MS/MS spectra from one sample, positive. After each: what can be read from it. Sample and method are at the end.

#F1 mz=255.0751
255.0759 (556, C14H11N2O3+ precursor), 253.1654 (70), 238.0724 (188), 237.0659 (583, C14H9N2O2+ (H2O lost)), 236.1597 (137), 235.1654 (67), 227.0797 (358, C13H11N2O2+ (CO lost)), 220.9834 (74), 210.0736 (106), 209.0700 (519, C13H9N2O+ (CH2O2 lost)), 208.0138 (80), 194.9332 (70), 182.0723 (121), 181.0751 (999, C12H9N2+ (C2H2O3 lost)), 180.0645 (70), 154.0635 (269, C11H8N+), 140.0529 (68), 133.0967 (87)
What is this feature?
Ion C14H11N2O3+, likely [M+H]+ of C14H10N2O3; structure open. Eluted at 6.0 min.
Ranked candidates for C14H10N2O3 [M+H]+: O=C(O)c1cc2c([nH]c3ccccc32)c(C=CO)n1 (in silico) 0.08; 9H-Pyrido(3,4-b)indole-3-carboxylic acid, 1-acetyl-, CC(=O)c1nc(C(=O)O)cc2c1[nH]c1ccccc12 0.05; none of these 0.87

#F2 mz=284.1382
284.1393 (511, C16H18N3O2+ precursor), 267.1098 (31, C16H15N2O2+ (NH3 lost)), 265.2542 (22), 262.9223 (28), 249.9425 (24), 243.8849 (26), 224.1096 (22), 170.0597 (152, C11H8NO+), 167.1132 (22), 159.0931 (71, C10H11N2+), 155.0788 (40), 154.0740 (30), 153.0689 (28, C12H9+), 133.0875 (26), 132.0787 (101, C9H10N+), 131.0668 (222), 130.0645 (999, C9H8N+), 125.0731 (24)
Annotation?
C16H17N3O2, [M+H]+: cyclo(L-Trp-L-Pro) or an isomer (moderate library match). O=C1NC(Cc2c[nH]c3ccccc23)C(=O)N2CCCC12. (Organic acids and derivatives / Carboxylic acids and derivatives). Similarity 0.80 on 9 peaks. Eluted at 4.0 min.

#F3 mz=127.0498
127.0499 (999, C5H7N2O2+ precursor), 111.0264 (155), 110.9731 (117), 110.0240 (496, C5H4NO2+ (NH3 lost)), 109.0381 (161, C5H5N2O+ (H2O lost)), 108.0510 (94), 97.0859 (79)
Annotation?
Ion C5H7N2O2+, likely [M+H]+ of C5H6N2O2; structure open. Eluted at 0.5 min.
Ranked candidates for C5H6N2O2 [M+H]+: Thymine, Cc1cnc(O)nc1O 0.22; 6-methyl-1H-pyrimidine-2,4-dione, Cc1cc(=O)[nH]c(=O)[nH]1 0.14; 2-amino-6-methyl-1,3-oxazin-4-one, Cc1cc(=O)nc(N)o1 0.03; none of these 0.61

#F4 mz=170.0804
170.0807 (193, C8H12NO3+ precursor), 153.0722 (74), 152.0704 (999, C8H10NO2+ (H2O lost)), 135.0624 (51), 134.0599 (575, C8H8NO+ (2 H2O lost)), 124.0755 (55, C7H10NO+ (CH2O2 lost)), 123.0663 (25), 106.0646 (51, C7H8N+ (CH2O2 + H2O lost)), 94.0643 (21)
What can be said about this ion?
Ion C8H12NO3+, likely [M+H]+ of C8H11NO3; structure open. Eluted at 0.4 min.
Ranked candidates for C8H11NO3 [M+H]+: pyridoxine, Cc1ncc(CO)c(CO)c1O 0.15; none of these 0.85

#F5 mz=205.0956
190.0787 (36), 189.0731 (43), 188.0692 (999, C11H10NO2+ (NH3 lost)), 170.1110 (41), 170.0587 (93, C11H8NO+ (H2O + NH3 lost)), 159.0911 (140, C10H11N2+ (CH2O2 lost)), 158.0795 (36), 146.0587 (307, C9H8NO+ (C2H5NO lost)), 144.0782 (147), 143.0729 (227), 142.0648 (101, C10H8N+ (CH5NO2 lost)), 132.0804 (87, C9H10N+ (C2H3NO2 lost)), 130.0645 (46, C9H8N+ (C2H5NO2 lost)), 118.0641 (241, C8H8N+ (C3H5NO2 lost)), 117.0601 (51), 115.0536 (91, C9H7+ (C2H6N2O2 lost)), 112.0975 (39), 105.0700 (45)
Annotation?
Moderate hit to Tryptophan, NC(Cc1c[nH]c2ccccc12)C(=O)O; C11H12N2O2 as [M+H]+. The formula is firmer than the structure. (Organoheterocyclic compounds > Indoles and derivatives). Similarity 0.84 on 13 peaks. Eluted at 1.2 min.

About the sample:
Sample origin: Streptococcus mitis
Acquired on: maXis
Material: biofilm extract
Dataset: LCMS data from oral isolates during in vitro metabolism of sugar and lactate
Tags: oral bacteria
